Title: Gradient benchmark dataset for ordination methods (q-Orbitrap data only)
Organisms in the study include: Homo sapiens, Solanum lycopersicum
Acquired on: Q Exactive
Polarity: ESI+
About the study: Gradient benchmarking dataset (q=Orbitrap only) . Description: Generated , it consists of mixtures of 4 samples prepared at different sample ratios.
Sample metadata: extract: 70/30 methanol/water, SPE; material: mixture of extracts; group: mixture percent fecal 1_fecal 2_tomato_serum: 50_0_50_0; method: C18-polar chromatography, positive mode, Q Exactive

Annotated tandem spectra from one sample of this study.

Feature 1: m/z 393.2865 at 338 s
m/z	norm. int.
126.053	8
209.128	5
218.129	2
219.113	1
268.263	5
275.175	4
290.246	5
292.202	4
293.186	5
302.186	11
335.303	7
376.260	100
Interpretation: Likely formula C21H33N3O3 ([M+NH4]+, ion C21H37N4O3+). Confidence 0.87.
Candidates for C21H33N3O3 [M+NH4]+, with the chance of each: CC(C)(C)C(=O)Nc1cc(NC(=O)C(C)(C)C)cc(NC(=O)C(C)(C)C)c1 (50%) | N-[3,5-bis(2-methylbutanoylamino)phenyl]-2-methylbutanamide, CCC(C)C(=O)Nc1cc(NC(=O)C(C)CC)cc(NC(=O)C(C)CC)c1 (5%) | none of these (45%)
Peak assignments: 209.128: C11H17N2O2+ | 268.263: C17H34NO+ | 292.202: C16H26N3O2+ | 293.186: C16H25N2O3+ | 376.260: C21H34N3O3+ (NH3 lost)

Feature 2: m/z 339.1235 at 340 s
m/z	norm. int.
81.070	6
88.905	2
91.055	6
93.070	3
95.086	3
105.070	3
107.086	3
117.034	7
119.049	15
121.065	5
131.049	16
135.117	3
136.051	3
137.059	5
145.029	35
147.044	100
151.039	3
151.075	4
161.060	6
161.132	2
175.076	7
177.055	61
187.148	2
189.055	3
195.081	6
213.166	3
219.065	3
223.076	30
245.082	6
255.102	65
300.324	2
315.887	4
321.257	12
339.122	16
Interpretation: Putatively Demethoxycurcumin (C20H18O5, [M+H]+): COc1cc(C=CC(=O)CC(=O)C=Cc2ccc(O)cc2)ccc1O.
Peak assignments: 117.034: C8H5O+ | 119.049: C8H7O+ from *C=Cc1ccc(O)cc1 | 121.065: C8H9O+ from *C=Cc1ccc(O)cc1 | 131.049: C9H7O+ | 137.059: C8H9O2+ | 145.029: C9H5O2+ | 147.044: C9H7O2+ coumaroyl acylium | 151.039: C8H7O3+ | 151.075: C9H11O2+ | 161.060: C10H9O2+ from *CC(=O)C=Cc1ccc(O)cc1 | 175.076: C11H11O2+ | 177.055: C10H9O3+ feruloyl acylium | 189.055: C11H9O3+ | 195.081: C14H11O+ | 219.065: C12H11O4+ from *C(=O)CC(=O)C=Cc1ccc(O)c(OC)c1 | 223.076: C15H11O2+ | 255.102: C16H15O3+ (C4H4O2 lost) | 339.122: C20H19O5+ precursor

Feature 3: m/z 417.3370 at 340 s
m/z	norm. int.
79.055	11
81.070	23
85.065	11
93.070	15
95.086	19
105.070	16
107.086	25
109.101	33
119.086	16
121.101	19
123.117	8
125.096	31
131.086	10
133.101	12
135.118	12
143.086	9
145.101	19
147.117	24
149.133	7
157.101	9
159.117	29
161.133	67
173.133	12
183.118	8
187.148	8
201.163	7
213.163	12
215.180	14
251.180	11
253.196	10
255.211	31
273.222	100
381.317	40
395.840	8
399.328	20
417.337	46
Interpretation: Composition C27H45O3+; not identified further. Confidence 0.99.
Peak assignments: 79.055: C6H7+ | 81.070: C6H9+ | 85.065: C5H9O+ | 93.070: C7H9+ | 95.086: C7H11+ | 105.070: C8H9+ | 107.086: C8H11+ | 109.101: C8H13+ | 119.086: C9H11+ | 123.117: C9H15+ | 125.096: C8H13O+ | 131.086: C10H11+ | 133.101: C10H13+ | 135.118: C10H15+ | 143.086: C11H11+ | 145.101: C11H13+ | 147.117: C11H15+ | 149.133: C11H17+ | 157.101: C12H13+ | 159.117: C12H15+ | 161.133: C12H17+ | 173.133: C13H17+ | 183.118: C14H15+ | 187.148: C14H19+ | 213.163: C16H21+ | 215.180: C16H23+ | 255.211: C19H27+ | 273.222: C19H29O+ | 381.317: C27H41O+ (2 H2O lost) | 417.337: C27H45O3+ precursor

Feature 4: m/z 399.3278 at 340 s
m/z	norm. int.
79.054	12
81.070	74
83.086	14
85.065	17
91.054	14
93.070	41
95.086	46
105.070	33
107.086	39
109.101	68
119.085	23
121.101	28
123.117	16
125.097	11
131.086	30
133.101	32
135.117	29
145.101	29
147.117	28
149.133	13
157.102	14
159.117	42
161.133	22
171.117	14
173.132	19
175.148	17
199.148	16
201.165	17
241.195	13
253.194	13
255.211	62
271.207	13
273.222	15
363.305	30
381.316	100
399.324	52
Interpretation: Composition C27H43O2+; not identified further. Confidence 1.00.
Peak assignments: 79.054: C6H7+ | 81.070: C6H9+ | 83.086: C6H11+ | 85.065: C5H9O+ | 91.054: C7H7+ | 93.070: C7H9+ | 95.086: C7H11+ | 105.070: C8H9+ | 107.086: C8H11+ | 109.101: C8H13+ | 119.085: C9H11+ | 123.117: C9H15+ | 125.097: C8H13O+ | 131.086: C10H11+ | 133.101: C10H13+ | 135.117: C10H15+ | 145.101: C11H13+ | 147.117: C11H15+ | 149.133: C11H17+ | 157.102: C12H13+ | 159.117: C12H15+ | 161.133: C12H17+ | 171.117: C13H15+ | 173.132: C13H17+ | 175.148: C13H19+ | 199.148: C15H19+ | 201.165: C15H21+ | 241.195: C18H25+ | 255.211: C19H27+ | 273.222: C19H29O+ | 363.305: C27H39+ (2 H2O lost) | 381.316: C27H41O+ (H2O lost) | 399.324: C27H43O2+ precursor

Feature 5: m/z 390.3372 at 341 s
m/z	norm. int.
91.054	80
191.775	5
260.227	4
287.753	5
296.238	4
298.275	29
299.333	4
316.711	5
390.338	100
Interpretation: Composition C25H44NO2+; not identified further. Confidence 0.99.
Candidates for C25H44NO2 [M]+, with the chance of each: benzyl-dimethyl-(2-oxo-2-tetradecoxyethyl)azanium, CCCCCCCCCCCCCCOC(=O)C[N+](C)(C)Cc1ccccc1 (16%) | benzyl-bis(2-hydroxyethyl)-[(E)-tetradec-1-enyl]azanium, CCCCCCCCCCCCC=C[N+](CCO)(CCO)Cc1ccccc1 (3%) | none of these (81%)
Peak assignments: 91.054: C7H7+ | 298.275: C18H36NO2+ (C7H8 lost) | 390.338: C25H44NO2+ precursor

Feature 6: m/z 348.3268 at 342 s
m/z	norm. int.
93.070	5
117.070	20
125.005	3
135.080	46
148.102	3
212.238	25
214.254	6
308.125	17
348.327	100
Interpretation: Composition C23H42NO+; not identified further. Class: Benzene and substituted derivatives. Confidence 1.00.
Peak assignments: 93.070: C7H9+ | 117.070: C9H9+ | 135.080: C9H11O+ | 212.238: C14H30N+ | 214.254: C14H32N+ | 348.327: C23H42NO+ precursor

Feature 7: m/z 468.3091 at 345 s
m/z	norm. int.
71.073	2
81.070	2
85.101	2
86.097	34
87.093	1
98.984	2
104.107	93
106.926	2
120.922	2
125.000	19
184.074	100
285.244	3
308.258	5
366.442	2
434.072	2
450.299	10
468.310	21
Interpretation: Level 3: LPC 14:0 | C22H46NO7P | [M+H]+.
Peak assignments: 86.097: C5H12N+ | 104.107: C5H14NO+ | 125.000: C2H6O4P+ | 184.074: C5H15NO4P+ | 308.258: C19H34NO2+ | 450.299: C22H45NO6P+ (H2O lost) | 468.310: C22H47NO7P+ precursor

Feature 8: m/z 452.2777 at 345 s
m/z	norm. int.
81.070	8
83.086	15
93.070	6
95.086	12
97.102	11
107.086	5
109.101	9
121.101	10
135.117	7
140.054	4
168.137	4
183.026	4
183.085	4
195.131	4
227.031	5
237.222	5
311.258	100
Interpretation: Level 3: LPE 16:1 | C21H42NO7P | [M+H]+. Double-bond position and branching are not determined.
Peak assignments: 81.070: C6H9+ | 83.086: C6H11+ | 93.070: C7H9+ | 95.086: C7H11+ | 97.102: C7H13+ | 107.086: C8H11+ | 109.101: C8H13+ | 135.117: C10H15+ | 237.222: C16H29O+ | 311.258: C19H35O3+

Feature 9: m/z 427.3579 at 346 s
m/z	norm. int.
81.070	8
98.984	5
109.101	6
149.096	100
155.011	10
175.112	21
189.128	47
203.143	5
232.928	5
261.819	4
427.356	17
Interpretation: Composition C29H47O2+; not identified further. Confidence 1.00.
Peak assignments: 81.070: C6H9+ | 109.101: C8H13+ | 149.096: C10H13O+ | 175.112: C12H15O+ | 189.128: C13H17O+ | 203.143: C14H19O+ | 427.356: C29H47O2+ precursor

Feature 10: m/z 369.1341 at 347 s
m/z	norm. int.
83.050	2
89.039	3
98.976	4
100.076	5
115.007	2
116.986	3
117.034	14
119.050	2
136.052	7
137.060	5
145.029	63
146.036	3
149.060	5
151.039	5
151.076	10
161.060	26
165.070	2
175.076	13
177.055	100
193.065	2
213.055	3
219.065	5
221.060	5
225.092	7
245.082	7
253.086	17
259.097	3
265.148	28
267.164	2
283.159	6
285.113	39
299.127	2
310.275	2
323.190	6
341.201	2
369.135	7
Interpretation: C21H20O6, seen as [M+H]+. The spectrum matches curcumin, COc1cc(C=CC(=O)CC(=O)C=Cc2ccc(O)c(OC)c2)ccc1O (MSI level 2). The spectrum does not separate it from COc1cc(C=CC(=O)C=C(O)C=Cc2ccc(O)c(OC)c2)ccc1O.
Peak assignments: 117.034: C8H5O+ | 119.050: C8H7O+ | 137.060: C8H9O2+ | 145.029: C9H5O2+ | 149.060: C9H9O2+ | 151.039: C8H7O3+ | 151.076: C9H11O2+ | 161.060: C10H9O2+ | 165.070: C13H9+ | 175.076: C11H11O2+ | 177.055: C10H9O3+ | 193.065: C14H9O+ | 213.055: C13H9O3+ | 219.065: C12H11O4+ | 221.060: C15H9O2+ | 225.092: C15H13O2+ | 245.082: C14H13O4+ | 253.086: C16H13O3+ | 259.097: C15H15O4+ | 285.113: C17H17O4+ (C4H4O2 lost) | 299.127: C18H19O4+ (C3H2O2 lost) | 369.135: C21H21O6+ precursor

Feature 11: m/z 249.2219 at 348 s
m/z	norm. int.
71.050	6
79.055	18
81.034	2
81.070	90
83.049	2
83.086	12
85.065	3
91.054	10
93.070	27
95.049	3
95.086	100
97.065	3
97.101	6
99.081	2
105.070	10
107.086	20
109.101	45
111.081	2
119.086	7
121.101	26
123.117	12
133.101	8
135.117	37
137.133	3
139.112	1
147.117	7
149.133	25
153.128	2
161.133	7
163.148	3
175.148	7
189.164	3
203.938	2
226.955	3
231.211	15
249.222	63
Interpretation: Composition C17H29O+; not identified further. Confidence 1.00.
Peak assignments: 71.050: C4H7O+ | 79.055: C6H7+ | 81.070: C6H9+ | 83.086: C6H11+ | 91.054: C7H7+ | 93.070: C7H9+ | 95.086: C7H11+ | 97.101: C7H13+ | 105.070: C8H9+ | 107.086: C8H11+ | 109.101: C8H13+ | 119.086: C9H11+ | 123.117: C9H15+ | 133.101: C10H13+ | 135.117: C10H15+ | 147.117: C11H15+ | 149.133: C11H17+ | 161.133: C12H17+ (C5H12O lost) | 175.148: C13H19+ (C4H10O lost) | 231.211: C17H27+ (H2O lost) | 249.222: C17H29O+ precursor

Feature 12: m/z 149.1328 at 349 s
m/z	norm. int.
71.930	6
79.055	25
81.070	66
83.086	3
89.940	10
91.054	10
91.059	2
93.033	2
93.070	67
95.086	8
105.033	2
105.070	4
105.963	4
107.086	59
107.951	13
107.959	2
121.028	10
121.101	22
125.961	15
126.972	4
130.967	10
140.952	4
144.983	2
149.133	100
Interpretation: Composition C11H17+; not identified further. Confidence 1.00. Co-elutes with 11, which gives this ion as a fragment: possibly formed in the source.
Peak assignments: 79.055: C6H7+ (C5H10 lost) | 81.070: C6H9+ (C5H8 lost) | 83.086: C6H11+ (C5H6 lost) | 91.054: C7H7+ (C4H10 lost) | 93.070: C7H9+ (C4H8 lost) | 95.086: C7H11+ (C4H6 lost) | 105.070: C8H9+ (C3H8 lost) | 107.086: C8H11+ (C3H6 lost) | 149.133: C11H17+ precursor

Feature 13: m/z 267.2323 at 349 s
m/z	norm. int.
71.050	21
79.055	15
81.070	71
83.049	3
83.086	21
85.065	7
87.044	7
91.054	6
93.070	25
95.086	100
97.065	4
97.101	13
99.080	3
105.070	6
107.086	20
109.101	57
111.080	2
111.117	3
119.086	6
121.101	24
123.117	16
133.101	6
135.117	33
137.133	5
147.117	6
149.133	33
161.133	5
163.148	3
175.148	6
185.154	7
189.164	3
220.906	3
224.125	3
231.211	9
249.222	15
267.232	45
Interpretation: Composition C17H31O2+; not identified further. Confidence 0.99.
Peak assignments: 71.050: C4H7O+ | 79.055: C6H7+ | 81.070: C6H9+ | 83.086: C6H11+ | 85.065: C5H9O+ | 87.044: C4H7O2+ | 91.054: C7H7+ | 93.070: C7H9+ | 95.086: C7H11+ | 97.065: C6H9O+ | 97.101: C7H13+ | 105.070: C8H9+ | 107.086: C8H11+ | 109.101: C8H13+ | 119.086: C9H11+ | 123.117: C9H15+ | 133.101: C10H13+ | 135.117: C10H15+ | 137.133: C10H17+ | 149.133: C11H17+ | 185.154: C11H21O2+ (C6H10 lost) | 231.211: C17H27+ (2 H2O lost) | 249.222: C17H29O+ (H2O lost) | 267.232: C17H31O2+ precursor

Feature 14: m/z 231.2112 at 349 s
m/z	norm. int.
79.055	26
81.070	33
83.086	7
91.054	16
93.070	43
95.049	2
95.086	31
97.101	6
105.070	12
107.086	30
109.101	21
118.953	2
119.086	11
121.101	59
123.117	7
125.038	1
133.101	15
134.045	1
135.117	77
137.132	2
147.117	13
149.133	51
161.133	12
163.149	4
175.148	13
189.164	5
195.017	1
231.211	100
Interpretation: Composition C17H27+; not identified further. Confidence 1.00. Co-elutes with 11, which gives this ion as a fragment: possibly formed in the source.
Peak assignments: 79.055: C6H7+ | 81.070: C6H9+ | 83.086: C6H11+ | 91.054: C7H7+ | 93.070: C7H9+ | 95.086: C7H11+ | 97.101: C7H13+ | 105.070: C8H9+ | 107.086: C8H11+ | 109.101: C8H13+ | 119.086: C9H11+ | 123.117: C9H15+ | 133.101: C10H13+ (C7H14 lost) | 135.117: C10H15+ (C7H12 lost) | 147.117: C11H15+ (C6H12 lost) | 149.133: C11H17+ (C6H10 lost) | 161.133: C12H17+ (C5H10 lost) | 163.149: C12H19+ (C5H8 lost) | 175.148: C13H19+ (C4H8 lost) | 189.164: C14H21+ (C3H6 lost) | 231.211: C17H27+ precursor

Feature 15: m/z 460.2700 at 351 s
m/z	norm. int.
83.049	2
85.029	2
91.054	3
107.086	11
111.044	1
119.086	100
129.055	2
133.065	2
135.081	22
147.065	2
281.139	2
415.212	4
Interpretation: The ion is best explained as C26H38NO6+.
Peak assignments: 107.086: C8H11+ | 119.086: C9H11+ | 135.081: C9H11O+

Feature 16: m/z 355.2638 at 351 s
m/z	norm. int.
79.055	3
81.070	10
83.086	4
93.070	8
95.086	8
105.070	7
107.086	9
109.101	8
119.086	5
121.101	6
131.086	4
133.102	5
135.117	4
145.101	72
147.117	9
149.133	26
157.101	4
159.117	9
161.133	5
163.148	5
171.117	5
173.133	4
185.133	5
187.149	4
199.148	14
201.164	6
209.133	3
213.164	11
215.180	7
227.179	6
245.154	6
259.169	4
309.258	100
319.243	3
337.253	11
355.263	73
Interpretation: Composition C24H35O2+; not identified further. Confidence 1.00.
Peak assignments: 81.070: C6H9+ | 93.070: C7H9+ | 95.086: C7H11+ | 105.070: C8H9+ | 107.086: C8H11+ | 109.101: C8H13+ | 119.086: C9H11+ | 131.086: C10H11+ | 133.102: C10H13+ | 135.117: C10H15+ | 145.101: C11H13+ | 147.117: C11H15+ | 149.133: C11H17+ | 159.117: C12H15+ | 161.133: C12H17+ | 163.148: C12H19+ | 171.117: C13H15+ | 185.133: C14H17+ | 199.148: C15H19+ | 201.164: C15H21+ | 213.164: C16H21+ | 215.180: C16H23+ | 227.179: C17H23+ | 245.154: C16H21O2+ | 259.169: C17H23O2+ (C7H12 lost) | 309.258: C23H33+ (CH2O2 lost) | 337.253: C24H33O+ (H2O lost) | 355.263: C24H35O2+ precursor

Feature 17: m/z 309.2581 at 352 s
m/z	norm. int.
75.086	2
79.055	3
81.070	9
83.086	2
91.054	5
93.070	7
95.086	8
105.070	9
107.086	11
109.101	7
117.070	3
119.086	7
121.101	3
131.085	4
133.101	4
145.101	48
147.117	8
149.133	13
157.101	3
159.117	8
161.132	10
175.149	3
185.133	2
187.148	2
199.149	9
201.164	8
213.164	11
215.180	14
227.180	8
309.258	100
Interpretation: Composition C23H33+; not identified further. Another ion of the same compound would help confirm this. Confidence 0.97.
Peak assignments: 79.055: C6H7+ | 81.070: C6H9+ | 83.086: C6H11+ | 91.054: C7H7+ | 93.070: C7H9+ | 95.086: C7H11+ | 105.070: C8H9+ | 107.086: C8H11+ | 109.101: C8H13+ | 117.070: C9H9+ | 119.086: C9H11+ | 131.085: C10H11+ | 133.101: C10H13+ | 145.101: C11H13+ | 147.117: C11H15+ | 149.133: C11H17+ | 157.101: C12H13+ | 159.117: C12H15+ | 161.132: C12H17+ | 175.149: C13H19+ | 185.133: C14H17+ | 187.148: C14H19+ | 199.149: C15H19+ | 201.164: C15H21+ | 213.164: C16H21+ (C7H12 lost) | 215.180: C16H23+ (C7H10 lost) | 227.180: C17H23+ (C6H10 lost) | 309.258: C23H33+ precursor

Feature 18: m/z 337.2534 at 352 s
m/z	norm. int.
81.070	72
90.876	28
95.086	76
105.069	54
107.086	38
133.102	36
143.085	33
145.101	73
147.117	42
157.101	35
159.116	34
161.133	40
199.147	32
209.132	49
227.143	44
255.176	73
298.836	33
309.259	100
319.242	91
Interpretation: Composition C24H33O+; not identified further. Confidence 0.96.
Peak assignments: 81.070: C6H9+ | 95.086: C7H11+ | 105.069: C8H9+ | 107.086: C8H11+ | 133.102: C10H13+ | 143.085: C11H11+ | 145.101: C11H13+ | 147.117: C11H15+ | 157.101: C12H13+ | 159.116: C12H15+ | 161.133: C12H17+ | 199.147: C15H19+ | 209.132: C16H17+ | 227.143: C16H19O+ | 255.176: C18H23O+ (C6H10 lost) | 309.259: C23H33+ (CO lost) | 319.242: C24H31+ (H2O lost)
